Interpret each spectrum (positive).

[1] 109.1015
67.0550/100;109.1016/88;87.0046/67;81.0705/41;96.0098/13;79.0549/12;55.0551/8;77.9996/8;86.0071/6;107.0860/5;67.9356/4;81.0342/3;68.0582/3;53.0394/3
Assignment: The ion is C8H13+. Eluted at 2.1 min.
Peak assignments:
- 55.0551: C4H7+ loss of C4H6
- 67.0550: C5H7+ loss of C3H6
- 79.0549: C6H7+ loss of C2H6
- 81.0705: C6H9+ loss of C2H4
- 109.1016: precursor

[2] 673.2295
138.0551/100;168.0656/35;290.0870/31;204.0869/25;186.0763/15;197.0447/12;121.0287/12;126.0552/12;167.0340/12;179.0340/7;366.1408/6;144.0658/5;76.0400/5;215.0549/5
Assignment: The ion is C25H41N2O19+. Eluted at 2.1 min.
Peak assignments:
- 76.0400: C2H6NO2+
- 121.0287: C7H5O2+
- 126.0552: C6H8NO2+
- 138.0551: C7H8NO2+
- 144.0658: C6H10NO3+
- 167.0340: C8H7O4+
- 168.0656: C8H10NO3+
- 179.0340: C9H7O4+
- 186.0763: C8H12NO4+
- 197.0447: C9H9O5+
- 204.0869: C8H14NO5+
- 366.1408: C14H24NO10+
Ranked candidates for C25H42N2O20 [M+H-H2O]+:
- beta-Neup5Gc-(2->6)-Galp-(1->4)-GlcpNAc, CC(=O)NC1C(O)OC(CO)C(OC2OC(COC3(C(=O)O)CC(O)C(NC(=O)CO)C(C(O)C(O)CO)O3)C(O)C(O)C2O)C1O (9%)
- alpha-Neup5Gc-(2->3)-Galp-(1->4)-GlcNAcp, CC(=O)NC1C(O)OC(CO)C(OC2OC(CO)C(O)C(OC3(C(=O)O)CC(O)C(NC(=O)CO)C(C(O)C(O)CO)O3)C2O)C1O (4%)
- something else (87%)

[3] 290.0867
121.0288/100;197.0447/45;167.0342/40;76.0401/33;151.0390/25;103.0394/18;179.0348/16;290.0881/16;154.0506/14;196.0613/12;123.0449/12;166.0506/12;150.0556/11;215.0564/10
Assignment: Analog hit: N-acetylneuraminate | CC(O)=NC1C(O)CC(O)(C(=O)O)OC1C(O)C(O)CO | [M+H-2H2O]+ | delta +15.9949 | +O. 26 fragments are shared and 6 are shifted. Ion formula C11H16NO8+. Most simply an extra oxygen (hydroxylated or oxidized form), position undetermined. Treat the relationship as a lead only. Co-elutes with scan 2, which gives this ion as a fragment: possibly formed in the source. Eluted at 2.1 min.
Peak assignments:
- 76.0401: C2H6NO2+
- 103.0394: C4H7O3+
- 121.0288: C7H5O2+
- 123.0449: C7H7O2+
- 150.0556: C8H8NO2+
- 151.0390: C8H7O3+
- 154.0506: C7H8NO3+
- 166.0506: C8H8NO3+
- 167.0342: C8H7O4+
- 179.0348: C9H7O4+
- 196.0613: C9H10NO4+ loss of C2H6O4
- 197.0447: C9H9O5+ loss of C2H7NO3
- 215.0564: C9H11O6+ loss of C2H5NO2
- 290.0881: precursor

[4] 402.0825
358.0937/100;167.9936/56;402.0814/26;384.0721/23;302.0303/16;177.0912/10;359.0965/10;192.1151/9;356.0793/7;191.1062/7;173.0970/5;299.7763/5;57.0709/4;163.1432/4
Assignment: Formula only (level 4): ion C19H16NO9+; adduct uncertain. Eluted at 2.1 min.
Peak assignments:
- 302.0303: C14H8NO7+
- 356.0793: C18H14NO7+ loss of CH2O2
- 358.0937: C18H16NO7+ loss of CO2
- 384.0721: C19H14NO8+ loss of H2O
- 402.0814: precursor

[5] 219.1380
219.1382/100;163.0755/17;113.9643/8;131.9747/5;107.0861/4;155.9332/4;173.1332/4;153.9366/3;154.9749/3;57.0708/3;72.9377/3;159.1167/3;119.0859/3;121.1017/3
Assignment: The ion is C14H19O2+. Eluted at 2.4 min.
Peak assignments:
- 57.0708: C4H9+
- 107.0861: C8H11+
- 119.0859: C9H11+
- 121.1017: C9H13+ loss of C5H6O2
- 159.1167: C12H15+ loss of C2H4O2
- 163.0755: C10H11O2+ loss of C4H8
- 173.1332: C13H17+ loss of CH2O2
- 219.1382: precursor

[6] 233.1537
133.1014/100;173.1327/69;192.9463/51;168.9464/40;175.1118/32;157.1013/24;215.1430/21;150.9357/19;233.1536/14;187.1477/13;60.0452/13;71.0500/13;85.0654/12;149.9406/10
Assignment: The ion is C15H21O2+. Eluted at 2.4 min.
Peak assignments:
- 71.0500: C4H7O+
- 85.0654: C5H9O+
- 133.1014: C10H13+
- 157.1013: C12H13+ loss of C3H8O2
- 173.1327: C13H17+ loss of C2H4O2
- 175.1118: C12H15O+ loss of C3H6O
- 215.1430: C15H19O+ loss of H2O
- 233.1536: precursor
Ranked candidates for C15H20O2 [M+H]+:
- 1-(2,4,6-trimethylphenyl)hexane-2,5-dione, CC(=O)CCC(=O)Cc1c(C)cc(C)cc1C (22%)
- something else (78%)

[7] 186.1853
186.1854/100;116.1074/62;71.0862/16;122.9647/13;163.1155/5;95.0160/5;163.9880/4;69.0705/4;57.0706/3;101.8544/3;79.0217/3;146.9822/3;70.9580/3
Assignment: C11H24NO+; most likely C11H23NO as [M+H]+. No structure assigned. Eluted at 2.5 min.
Peak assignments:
- 57.0706: C4H9+
- 69.0705: C5H9+
- 71.0862: C5H11+
- 116.1074: C6H14NO+ loss of C5H10
- 186.1854: precursor
Ranked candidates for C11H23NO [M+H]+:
- CCC(C)CNC(=O)C(C)C(C)C (in silico) (15%)
- 3-methyl-N-(2-methylbutyl)pentanamide, CCC(C)CNC(=O)CC(C)CC (6%)
- 2,3-dimethyl-N-(3-methylbutyl)butanamide, CC(C)CCNC(=O)C(C)C(C)C (3%)
- N-[(2S)-2-methylbutyl]hexanamide, CCCCCC(=O)NCC(C)CC (3%)
- something else (73%)

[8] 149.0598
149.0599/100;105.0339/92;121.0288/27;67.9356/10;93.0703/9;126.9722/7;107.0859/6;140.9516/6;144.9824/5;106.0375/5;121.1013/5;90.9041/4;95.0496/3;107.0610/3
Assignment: The ion is C9H9O2+. Eluted at 2.5 min.
Peak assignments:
- 93.0703: C7H9+ loss of C2O2
- 105.0339: C7H5O+ loss of C2H4O
- 121.0288: C7H5O2+ loss of C2H4
- 149.0599: precursor

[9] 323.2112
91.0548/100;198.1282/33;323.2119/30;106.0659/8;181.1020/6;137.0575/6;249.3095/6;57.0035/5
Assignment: C21H27N2O+; most likely C21H26N2O as [M+H]+. No structure assigned. Eluted at 2.6 min.
Peak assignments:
- 91.0548: C7H7+
- 106.0659: C7H8N+
- 181.1020: C14H13+
- 198.1282: C14H16N+
- 323.2119: precursor
Ranked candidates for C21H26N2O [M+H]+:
- 3-Cyclohexyl-1,1-dibenzylurea, O=C(NC1CCCCC1)N(Cc1ccccc1)Cc1ccccc1 (35%)
- something else (65%)

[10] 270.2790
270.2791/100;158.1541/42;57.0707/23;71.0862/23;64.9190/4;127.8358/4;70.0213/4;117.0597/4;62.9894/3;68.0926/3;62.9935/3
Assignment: C17H36NO+; most likely C17H35NO as [M+H]+. No structure assigned. Eluted at 2.8 min.
Peak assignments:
- 57.0707: C4H9+
- 71.0862: C5H11+
- 158.1541: C9H20NO+
- 270.2791: precursor
Ranked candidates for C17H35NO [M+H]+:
- N,N-bis(2-ethylhexyl)formamide, CCCCC(CC)CN(C=O)CC(CC)CCCC (15%)
- N,N-dioctylformamide, CCCCCCCCN(C=O)CCCCCCCC (6%)
- N-octylnonanamide, CCCCCCCCNC(=O)CCCCCCCC (4%)
- something else (75%)

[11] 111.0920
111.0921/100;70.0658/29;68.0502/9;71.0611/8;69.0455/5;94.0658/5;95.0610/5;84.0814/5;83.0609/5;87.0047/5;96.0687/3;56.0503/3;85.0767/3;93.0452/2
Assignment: The ion is C6H11N2+. Eluted at 2.8 min.
Peak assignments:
- 56.0503: C3H6N+ loss of C3H5N
- 68.0502: C4H6N+ loss of C2H5N
- 69.0455: C3H5N2+ loss of C3H6
- 70.0658: C4H8N+ loss of C2H3N
- 71.0611: C3H7N2+ loss of C3H4
- 83.0609: C4H7N2+ loss of C2H4
- 84.0814: C5H10N+ loss of HCN
- 85.0767: C4H9N2+ loss of C2H2
- 94.0658: C6H8N+ loss of NH3
- 95.0610: C5H7N2+ loss of CH4
- 111.0921: precursor

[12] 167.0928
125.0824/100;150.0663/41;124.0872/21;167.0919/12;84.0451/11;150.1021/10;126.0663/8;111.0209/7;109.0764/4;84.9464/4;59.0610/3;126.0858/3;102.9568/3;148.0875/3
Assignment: The ion is C7H11N4O+. Eluted at 2.8 min.
Peak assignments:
- 84.0451: C4H6NO+ loss of C3H5N3
- 109.0764: C6H9N2+ loss of CH2N2O
- 124.0872: C6H10N3+ loss of HNCO
- 125.0824: C5H9N4+ loss of C2H2O
- 126.0663: C5H8N3O+ loss of C2H3N
- 150.0663: C7H8N3O+ loss of NH3
- 167.0919: precursor
Ranked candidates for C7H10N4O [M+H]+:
- CC(=O)Nc1nc(C)nc(C)n1 (in silico) (9%)
- N-(4-amino-2-methylpyrimidin-5-yl)acetamide, CC(=O)Nc1cnc(C)nc1N (5%)
- N-(2-amino-6-methylpyrimidin-4-yl)acetamide, CC(=O)Nc1cc(C)nc(N)n1 (5%)
- something else (81%)

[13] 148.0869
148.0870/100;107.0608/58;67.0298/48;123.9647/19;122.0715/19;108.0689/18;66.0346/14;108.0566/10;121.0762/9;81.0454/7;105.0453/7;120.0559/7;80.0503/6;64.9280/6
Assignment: The ion is C8H10N3+. Eluted at 3.1 min.
Peak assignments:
- 66.0346: C4H4N+ loss of C4H6N2
- 67.0298: C3H3N2+ loss of C5H7N
- 80.0503: C5H6N+ loss of C3H4N2
- 81.0454: C4H5N2+ loss of C4H5N
- 105.0453: C6H5N2+ loss of C2H5N
- 107.0608: C6H7N2+ loss of C2H3N
- 108.0566: C5H6N3+ loss of C3H4
- 108.0689: C6H8N2+•
- 120.0559: C6H6N3+ loss of C2H4
- 121.0762: C7H9N2+ loss of HCN
- 122.0715: C6H8N3+ loss of C2H2
- 148.0870: precursor

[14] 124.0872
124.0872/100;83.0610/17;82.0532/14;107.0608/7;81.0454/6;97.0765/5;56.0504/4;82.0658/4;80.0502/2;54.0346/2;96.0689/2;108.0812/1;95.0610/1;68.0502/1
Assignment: The ion is C6H10N3+. Eluted at 3.3 min.
Peak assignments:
- 54.0346: C3H4N+ loss of C3H6N2
- 56.0504: C3H6N+ loss of C3H4N2
- 68.0502: C4H6N+ loss of C2H4N2
- 80.0502: C5H6N+ loss of CH4N2
- 81.0454: C4H5N2+ loss of C2H5N
- 82.0658: C5H8N+ loss of CH2N2
- 83.0610: C4H7N2+ loss of C2H3N
- 95.0610: C5H7N2+ loss of CH3N
- 97.0765: C5H9N2+ loss of HCN
- 107.0608: C6H7N2+ loss of NH3
- 124.0872: precursor

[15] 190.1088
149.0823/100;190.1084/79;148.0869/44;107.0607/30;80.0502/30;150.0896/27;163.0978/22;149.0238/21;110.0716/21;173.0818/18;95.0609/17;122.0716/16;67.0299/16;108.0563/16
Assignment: The ion is C9H12N5+. Eluted at 3.5 min.
Peak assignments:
- 67.0299: C3H3N2+
- 80.0502: C5H6N+
- 95.0609: C5H7N2+ loss of C4H5N3
- 107.0607: C6H7N2+ loss of C3H5N3
- 108.0563: C5H6N3+ loss of C4H6N2
- 110.0716: C5H8N3+ loss of C4H4N2
- 122.0716: C6H8N3+ loss of C3H4N2
- 148.0869: C8H10N3+ loss of CH2N2
- 149.0823: C7H9N4+ loss of C2H3N
- 163.0978: C8H11N4+ loss of HCN
- 190.1084: precursor

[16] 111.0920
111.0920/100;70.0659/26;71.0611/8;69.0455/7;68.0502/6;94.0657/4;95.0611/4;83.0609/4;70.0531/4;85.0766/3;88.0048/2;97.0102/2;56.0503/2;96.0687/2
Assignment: The ion is C6H11N2+. Eluted at 3.7 min.
Peak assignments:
- 56.0503: C3H6N+ loss of C3H5N
- 68.0502: C4H6N+ loss of C2H5N
- 69.0455: C3H5N2+ loss of C3H6
- 70.0659: C4H8N+ loss of C2H3N
- 71.0611: C3H7N2+ loss of C3H4
- 83.0609: C4H7N2+ loss of C2H4
- 85.0766: C4H9N2+ loss of C2H2
- 94.0657: C6H8N+ loss of NH3
- 95.0611: C5H7N2+ loss of CH4
- 111.0920: precursor

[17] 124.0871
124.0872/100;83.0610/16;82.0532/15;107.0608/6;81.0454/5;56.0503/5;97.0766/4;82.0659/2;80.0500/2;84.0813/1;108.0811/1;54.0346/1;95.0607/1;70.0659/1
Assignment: The ion is C6H10N3+. Eluted at 3.8 min.
Peak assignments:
- 54.0346: C3H4N+ loss of C3H6N2
- 56.0503: C3H6N+ loss of C3H4N2
- 70.0659: C4H8N+ loss of C2H2N2
- 80.0500: C5H6N+ loss of CH4N2
- 81.0454: C4H5N2+ loss of C2H5N
- 82.0659: C5H8N+ loss of CH2N2
- 83.0610: C4H7N2+ loss of C2H3N
- 84.0813: C5H10N+ loss of CN2
- 95.0607: C5H7N2+ loss of CH3N
- 97.0766: C5H9N2+ loss of HCN
- 107.0608: C6H7N2+ loss of NH3
- 124.0872: precursor

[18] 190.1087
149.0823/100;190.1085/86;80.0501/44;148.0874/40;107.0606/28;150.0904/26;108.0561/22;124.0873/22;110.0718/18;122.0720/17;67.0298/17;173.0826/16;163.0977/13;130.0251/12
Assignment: The ion is C9H12N5+. Eluted at 4.0 min.
Peak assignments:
- 67.0298: C3H3N2+
- 80.0501: C5H6N+
- 107.0606: C6H7N2+ loss of C3H5N3
- 108.0561: C5H6N3+ loss of C4H6N2
- 110.0718: C5H8N3+ loss of C4H4N2
- 122.0720: C6H8N3+ loss of C3H4N2
- 124.0873: C6H10N3+ loss of C3H2N2
- 148.0874: C8H10N3+ loss of CH2N2
- 149.0823: C7H9N4+ loss of C2H3N
- 150.0904: C7H10N4+•
- 163.0977: C8H11N4+ loss of HCN
- 173.0826: C9H9N4+ loss of NH3
- 190.1085: precursor

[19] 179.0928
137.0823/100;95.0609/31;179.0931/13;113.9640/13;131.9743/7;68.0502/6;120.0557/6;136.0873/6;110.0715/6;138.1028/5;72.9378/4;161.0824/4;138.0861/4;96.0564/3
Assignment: Ion formula probably C8H11N4O+. Eluted at 4.3 min.
Peak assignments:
- 68.0502: C4H6N+
- 95.0609: C5H7N2+ loss of C3H4N2O
- 110.0715: C5H8N3+ loss of C3H3NO
- 120.0557: C6H6N3+ loss of C2H5NO
- 136.0873: C7H10N3+ loss of HNCO
- 137.0823: C6H9N4+ loss of C2H2O
- 161.0824: C8H9N4+ loss of H2O
- 179.0931: precursor

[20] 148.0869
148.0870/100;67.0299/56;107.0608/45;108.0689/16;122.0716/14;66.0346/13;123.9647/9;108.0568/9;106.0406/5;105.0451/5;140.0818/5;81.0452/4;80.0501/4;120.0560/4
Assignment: The ion is C8H10N3+. Eluted at 4.7 min.
Peak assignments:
- 66.0346: C4H4N+ loss of C4H6N2
- 67.0299: C3H3N2+ loss of C5H7N
- 80.0501: C5H6N+ loss of C3H4N2
- 81.0452: C4H5N2+ loss of C4H5N
- 105.0451: C6H5N2+ loss of C2H5N
- 106.0406: C5H4N3+ loss of C3H6
- 107.0608: C6H7N2+ loss of C2H3N
- 108.0568: C5H6N3+ loss of C3H4
- 108.0689: C6H8N2+•
- 120.0560: C6H6N3+ loss of C2H4
- 122.0716: C6H8N3+ loss of C2H2
- 148.0870: precursor

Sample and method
Instrument: Q Exactive
Study design: Serum from mice infected with lymphocytic choriomeningitis virus (LCMV) was profiled by untargeted LC-MS/MS. Runs include infected serum samples plus blanks, washes and standard mixes.
Method: C18 RP UHPLC, Q Exactive, positive mode
Run type: blank
Title: Lab Serum Samples 11122019
Tags: Mouse, serum
Accession: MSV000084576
